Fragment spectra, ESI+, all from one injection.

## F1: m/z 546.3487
strong [> 40 %]: 104.1064 [C5H14NO+], 487.2776 [C23H45NaO7P+]
medium [10–40 %]: 146.9813 [C2H5NaO4P+], 341.3038 [C21H41O3+]
weak [≤ 10 %]: 443.2511 [C21H41NaO6P+]
-> [M+Na]+ of LPC 18:0, C26H54NO7P; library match, given at the level the spectrum supports. The spectrum gives chain length, not branching or attachment site. (lysophosphatidylcholine). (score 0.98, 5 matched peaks). RT 1443 s.

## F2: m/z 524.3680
strong [> 40 %]: 104.1063 [C5H14NO+], 184.0725 [C5H15NO4P+]
medium [10–40 %]: 506.3578 [C26H53NO6P+], 524.3685 [precursor]
weak [≤ 10 %]: 341.3035
-> lysophosphatidylcholine; LPC 18:0; C26H54NO7P; [M+H]+. RT 1446 s.

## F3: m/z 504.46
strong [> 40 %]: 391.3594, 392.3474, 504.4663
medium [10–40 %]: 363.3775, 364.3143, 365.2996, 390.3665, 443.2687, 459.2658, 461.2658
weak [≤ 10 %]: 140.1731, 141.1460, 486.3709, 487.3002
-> Not annotated. RT 1495 s.

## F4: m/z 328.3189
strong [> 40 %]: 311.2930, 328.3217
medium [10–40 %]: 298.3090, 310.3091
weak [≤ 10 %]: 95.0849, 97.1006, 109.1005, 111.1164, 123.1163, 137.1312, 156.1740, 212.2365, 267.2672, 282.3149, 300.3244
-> Unknown. RT 1724 s.

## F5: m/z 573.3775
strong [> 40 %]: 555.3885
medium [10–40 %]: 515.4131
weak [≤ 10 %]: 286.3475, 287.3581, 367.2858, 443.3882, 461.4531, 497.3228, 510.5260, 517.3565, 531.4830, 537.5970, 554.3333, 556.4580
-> Unknown. RT 1937 s.

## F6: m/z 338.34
strong [> 40 %]: 338.3405 [precursor]
medium [10–40 %]: 97.1005 [C7H13+], 303.3035 [C22H39+], 321.3138 [C22H41O+]
weak [≤ 10 %]: 95.0849, 100.0751, 109.1006 [C8H13+], 111.1163 [C8H15+], 114.0908 [C6H12NO+], 121.1007 [C9H13+], 123.1163 [C9H15+], 128.1064 [C7H14NO+], 135.1163 [C10H15+], 142.1220 [C8H16NO+], 149.1319 [C11H17+], 156.1377 [C9H18NO+], 163.1475 [C12H19+], 170.1533 [C10H20NO+]
-> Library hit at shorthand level: FA 22:1 amide | C22H43NO | [M+H]+. (fatty acid amide). RT 2104 s.

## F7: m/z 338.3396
strong [> 40 %]: 338.3406 [precursor]
medium [10–40 %]: 95.0849, 97.1006 [C7H13+], 111.1163 [C8H15+], 114.0908 [C6H12NO+], 135.1164 [C10H15+], 149.1319 [C11H17+], 303.3037 [C22H39+], 321.3140 [C22H41O+]
weak [≤ 10 %]: 100.0751, 109.1007 [C8H13+], 121.1006 [C9H13+], 123.1163 [C9H15+], 128.1065 [C7H14NO+], 142.1221 [C8H16NO+], 156.1376 [C9H18NO+], 163.1475 [C12H19+], 184.1690 [C11H22NO+]
-> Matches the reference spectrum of FA 22:1 amide: C22H43NO, ion [M+H]+. The chain is known only by its carbons and double bonds. (fatty acid amide). RT 2170 s.

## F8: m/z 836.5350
strong [> 40 %]: 184.0725, 207.9971, 651.5302
medium [10–40 %]: 120.9654, 227.1994 [C14H27O2+], 341.3034 [C21H41O3+], 629.5469 [C41H73O4+], 749.4937
weak [≤ 10 %]: 91.0537 [C7H7+], 95.0848 [C7H11+], 119.0851 [C9H11+], 131.0842 [C10H11+], 133.1005 [C10H13+], 267.2668 [C18H35O+], 485.3224, 556.7383, 609.3074, 653.4689
-> Lipid: PS 40:6 (C46H78NO10P, [M+H]+). RT 2413 s.

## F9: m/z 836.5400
strong [> 40 %]: 184.0725, 207.9972, 651.5295
medium [10–40 %]: 93.0694 [C7H9+], 95.0847 [C7H11+], 120.9654, 341.3037 [C21H41O3+], 629.5427, 749.4960
weak [≤ 10 %]: 91.0535 [C7H7+], 109.1006 [C8H13+], 117.0692 [C9H9+], 119.0854 [C9H11+], 121.1004 [C9H13+], 131.0846 [C10H11+], 133.1006 [C10H13+], 309.2753, 398.2671 [C25H36NO3+]
-> Lipid: PS 40:6 (C46H78NO10P, [M+H]+). Only the total of carbons and double bonds is known. RT 2590 s.

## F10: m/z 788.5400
strong [> 40 %]: 184.0724, 603.5309 [C39H71O4+]
medium [10–40 %]: 647.4996 [C36H72O7P+]
weak [≤ 10 %]: 95.0848, 185.0759, 265.2513 [C18H33O+], 339.2870, 352.2828 [C21H38NO3+]
-> PS 36:2, C42H78NO10P, [M+H]+; phosphatidylserine by its class-specific fragments. Sum composition; the individual chains are not resolved. RT 3066 s.

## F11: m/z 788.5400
strong [> 40 %]: 184.0725, 603.5312 [C39H71O4+]
medium [10–40 %]: 95.0848 [C7H11+], 265.2513 [C18H33O+], 339.2876 [C21H39O3+]
weak [≤ 10 %]: 97.1004 [C7H13+], 109.1005 [C8H13+], 111.1162, 121.1006 [C9H13+], 123.1162 [C9H15+], 124.9992, 135.1162 [C10H15+], 149.1317 [C11H17+], 185.0763, 247.2410 [C18H31+], 352.2832 [C21H38NO3+], 647.4982
-> Fragments are those of a phosphatidylserine. Mass fits PS 36:2, C42H78NO10P, as [M+H]+. RT 3127 s.

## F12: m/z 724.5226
strong [> 40 %]: 361.2721 [C23H37O3+]
medium [10–40 %]: 119.0850 [C9H11+], 129.0540 [C6H9O3+], 133.1006 [C10H13+], 203.1786 [C15H23+], 266.2832 [C18H36N+], 364.2594 [C18H39NO4P+]
weak [≤ 10 %]: 93.0692 [C7H9+], 95.0848 [C7H11+], 105.0692 [C8H9+], 107.0849 [C8H11+], 117.0692 [C9H9+], 121.1005 [C9H13+], 131.0850 [C10H11+], 147.1161 [C11H15+], 157.1004 [C12H13+], 171.1161 [C13H15+], 269.2251 [C20H29+]
-> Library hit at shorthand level: PE O-36:5 | C41H74NO7P | [M+H]+. Only the total of carbons and double bonds is known. Class: ether phosphatidylethanolamine. RT 3380 s.

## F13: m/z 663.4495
strong [> 40 %]: 495.2640 [C30H40O4P+], 551.3270 [C34H48O4P+]
medium [10–40 %]: 439.2017 [C26H32O4P+], 496.2673, 552.3304, 607.3893 [C38H56O4P+]
weak [≤ 10 %]: 608.3932
-> C42H63O4P, seen as [M+H]+. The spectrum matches Tris(2,4-di-tert-butylphenyl)phosphate, CC(C)(C)c1ccc(OP(=O)(Oc2ccc(C(C)(C)C)cc2C(C)(C)C)Oc2ccc(C(C)(C)C)cc2C(C)(C)C)c(C(C)(C)C)c1 (MSI level 2). No standard was run, so an isomer is possible. (Organic acids and derivatives > Organic phosphoric acids and derivatives). RT 3544 s.

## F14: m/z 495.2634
strong [> 40 %]: 383.1397 [C22H24O4P+], 439.2019 [C26H32O4P+], 495.2645 [precursor]
medium [10–40 %]: 327.0772 [C18H16O4P+], 440.2055
weak [≤ 10 %]: 384.1432
-> C30H39O4P, seen as [M+H]+. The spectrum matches Tris(tert-butylphenyl) phosphate, CC(C)(C)c1ccccc1OP(=O)(Oc1ccccc1C(C)(C)C)Oc1ccccc1C(C)(C)C (MSI level 2). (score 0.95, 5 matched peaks). RT 3555 s.

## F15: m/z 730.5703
strong [> 40 %]: 339.2879 [C21H39O3+], 367.3193 [C23H43O3+]
medium [10–40 %]: 294.3142 [C20H40N+], 364.2593 [C18H39NO4P+], 392.2909 [C20H43NO4P+]
weak [≤ 10 %]: 95.0848 [C7H11+], 97.1005 [C7H13+], 109.1006 [C8H13+], 121.1006 [C9H13+], 135.1163 [C10H15+], 149.1318 [C11H17+], 184.0727 [C5H15NO4P+], 265.2516 [C18H33O+], 266.2833 [C18H36N+], 311.2573, 313.2725 [C19H37O3+]
-> [M+H]+ of PE O-36:2, C41H80NO7P; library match, given at the level the spectrum supports. Compound class: ether phosphatidylethanolamine. RT 3709 s.

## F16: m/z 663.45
strong [> 40 %]: 495.2634 [C30H40O4P+], 551.3262 [C34H48O4P+]
medium [10–40 %]: 439.2011 [C26H32O4P+], 607.3885 [C38H56O4P+]
-> Level 2: Tris(2,4-di-tert-butylphenyl)phosphate | C42H63O4P | [M+H]+ | CC(C)(C)c1ccc(OP(=O)(Oc2ccc(C(C)(C)C)cc2C(C)(C)C)Oc2ccc(C(C)(C)C)cc2C(C)(C)C)c(C(C)(C)C)c1 Regioisomers cannot be ruled out by MS2. Class: Organic acids and derivatives / Organic phosphoric acids and derivatives. RT 3814 s.

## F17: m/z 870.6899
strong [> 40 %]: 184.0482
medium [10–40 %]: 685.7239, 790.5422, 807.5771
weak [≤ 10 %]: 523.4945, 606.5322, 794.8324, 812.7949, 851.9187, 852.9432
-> Unknown. RT 3869 s.

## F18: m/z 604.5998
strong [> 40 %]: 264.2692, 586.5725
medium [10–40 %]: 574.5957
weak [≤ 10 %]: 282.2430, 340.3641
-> Fragments are those of a ceramide. Mass fits Cer 18:1;O2/22:0, C40H79NO3, as [M+H-H2O]+. RT 3884 s.

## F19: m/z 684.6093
strong [> 40 %]: 439.3766 [C27H51O4+], 467.4074 [C29H55O4+]
medium [10–40 %]: 95.0849 [C7H11+], 109.1006 [C8H13+], 183.1737 [C12H23O+]
weak [≤ 10 %]: 97.1005, 123.1163 [C9H15+], 211.2049 [C14H27O+], 411.3449 [C25H47O4+], 495.4388 [C31H59O4+]
-> Level 3: TG 38:0 | C41H78O6 | [M+NH4]+. RT 4012 s.

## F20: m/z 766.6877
strong [> 40 %]: 495.4389 [C31H59O4+], 521.4544 [C33H61O4+]
medium [10–40 %]: 95.0849 [C7H11+], 109.1006 [C8H13+], 211.2049 [C14H27O+], 467.4074 [C29H55O4+], 493.4233 [C31H57O4+], 549.4850 [C35H65O4+]
weak [≤ 10 %]: 97.1005 [C7H13+], 111.1163 [C8H15+], 121.1006 [C9H13+], 123.1163 [C9H15+], 135.1163 [C10H15+], 137.1319 [C10H17+], 237.2204 [C16H29O+], 265.2514 [C18H33O+], 523.4699 [C33H63O4+], 577.5162 [C37H69O4+]
-> Level 3: TG 44:1 | C47H88O6 | [M+NH4]+. Sum composition; the individual chains are not resolved. RT 4173 s.

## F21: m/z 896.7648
strong [> 40 %]: 599.5006 [C39H67O4+]
medium [10–40 %]: 95.0848 [C7H11+], 109.1006 [C8H13+], 123.1163 [C9H15+], 263.2359 [C18H31O+], 600.5048
weak [≤ 10 %]: 93.0692 [C7H9+], 107.0849 [C8H11+], 121.1006 [C9H13+], 133.1006 [C10H13+], 135.1163 [C10H15+], 137.1319 [C10H17+], 149.1318 [C11H17+], 161.1318 [C12H17+], 163.1474 [C12H19+], 175.1473 [C13H19+], 245.2254 [C18H29+], 337.2725 [C21H37O3+]
-> triacylglycerol; TG 54:6; C57H98O6; [M+NH4]+. RT 4211 s.

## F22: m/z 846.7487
strong [> 40 %]: 547.4694 [C35H63O4+], 575.5007 [C37H67O4+]
medium [10–40 %]: 95.0848 [C7H11+], 121.1005 [C9H13+], 135.1163 [C10H15+], 184.0726, 237.2204 [C16H29O+], 549.4848 [C35H65O4+]
weak [≤ 10 %]: 97.1005 [C7H13+], 109.1005 [C8H13+], 123.1163 [C9H15+], 149.1318 [C11H17+], 219.2098 [C16H27+], 265.2513 [C18H33O+], 311.2567 [C19H35O3+], 573.4849 [C37H65O4+], 576.5050, 601.5164 [C39H69O4+]
-> Lipid: TG 50:3 (C53H96O6, [M+NH4]+). Only the total of carbons and double bonds is known. RT 4236 s.

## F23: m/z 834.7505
strong [> 40 %]: 184.0725, 535.4693 [C34H63O4+], 549.4848 [C35H65O4+], 561.4857 [C36H65O4+], 563.5010 [C36H67O4+], 575.5007 [C37H67O4+]
medium [10–40 %]: 95.0848 [C7H11+], 97.1005 [C7H13+], 109.1005 [C8H13+], 121.1005 [C9H13+], 123.1162 [C9H15+], 135.1163 [C10H15+], 185.0760, 237.2206 [C16H29O+], 265.2513 [C18H33O+], 537.4858 [C34H65O4+], 577.5156 [C37H69O4+], 589.5165 [C38H69O4+]
-> triacylglycerol; TG 49:2; C52H96O6; [M+NH4]+. RT 4263 s.

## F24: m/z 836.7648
strong [> 40 %]: 537.4861 [C34H65O4+], 563.5016 [C36H67O4+], 577.5166 [C37H69O4+]
medium [10–40 %]: 95.0850 [C7H11+], 109.1007 [C8H13+], 239.2361 [C16H31O+], 549.4856 [C35H65O4+], 551.5017 [C35H67O4+], 565.5167 [C36H69O4+], 591.5329 [C38H71O4+]
weak [≤ 10 %]: 97.1006 [C7H13+], 121.1006 [C9H13+], 123.1164 [C9H15+], 135.1164 [C10H15+], 137.1321 [C10H17+], 265.2516 [C18H33O+], 313.2730 [C19H37O3+], 535.4698 [C34H63O4+]
-> [M+NH4]+ of TG 49:1, C52H98O6 (rule-based lipid annotation). RT 4305 s.

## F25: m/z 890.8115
strong [> 40 %]: 577.5164 [C37H69O4+], 591.5325 [C38H71O4+]
medium [10–40 %]: 95.0849 [C7H11+], 97.1006 [C7H13+], 109.1006 [C8H13+], 265.2515 [C18H33O+], 563.5016 [C36H67O4+], 603.5321 [C39H71O4+], 605.5482 [C39H73O4+], 617.5479 [C40H73O4+]
weak [≤ 10 %]: 111.1163 [C8H15+], 121.1006 [C9H13+], 123.1163 [C9H15+], 135.1164 [C10H15+], 279.2670 [C19H35O+], 589.5168 [C38H69O4+], 592.5370, 631.5636 [C41H75O4+]
-> Lipid: TG 53:2 (C56H104O6, [M+NH4]+). Only the total of carbons and double bonds is known. RT 4345 s.

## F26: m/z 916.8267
strong [> 40 %]: 603.5319 [C39H71O4+], 617.5476 [C40H73O4+]
medium [10–40 %]: 95.0848 [C7H11+], 109.1006 [C8H13+], 121.1006 [C9H13+], 135.1163 [C10H15+], 265.2513 [C18H33O+], 589.5170 [C38H69O4+], 631.5627 [C41H75O4+]
weak [≤ 10 %]: 97.1005 [C7H13+], 111.1162 [C8H15+], 123.1163 [C9H15+], 149.1318 [C11H17+], 279.2671 [C19H35O+], 339.2878 [C21H39O3+], 591.5327 [C38H71O4+], 643.5625 [C42H75O4+], 645.5794 [C42H77O4+]
-> Lipid: TG 55:3 (C58H106O6, [M+NH4]+). Sum composition; the individual chains are not resolved. RT 4349 s.

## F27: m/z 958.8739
strong [> 40 %]: 603.5321 [C39H71O4+], 631.5632 [C41H75O4+], 659.5944 [C43H79O4+], 660.5981
medium [10–40 %]: 95.0849 [C7H11+], 97.1005 [C7H13+], 109.1006 [C8H13+], 121.1006 [C9H13+], 123.1163 [C9H15+], 135.1163 [C10H15+], 149.1319 [C11H17+], 265.2515 [C18H33O+], 293.2830 [C20H37O+], 321.3136 [C22H41O+], 604.5361, 632.5677, 687.6257 [C45H83O4+], 688.6291
-> [M+NH4]+ of TG 58:3, C61H112O6 (rule-based lipid annotation). RT 4400 s.

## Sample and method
Sample origin: Homo sapiens
Mass spectrometer: LTQ Orbitrap Velos
Run details: material: primary human microvascular endothelial cells; method: lipidomics, positive mode, HSS T3 column, LTQ Orbitrap Velos; time: 12 h; extract: MPLEx chloroform phase (lipids); treatment: icMERS-CoV infection
Dataset: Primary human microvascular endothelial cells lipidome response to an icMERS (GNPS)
Tags: omics, lipidomics, MERS-CoV
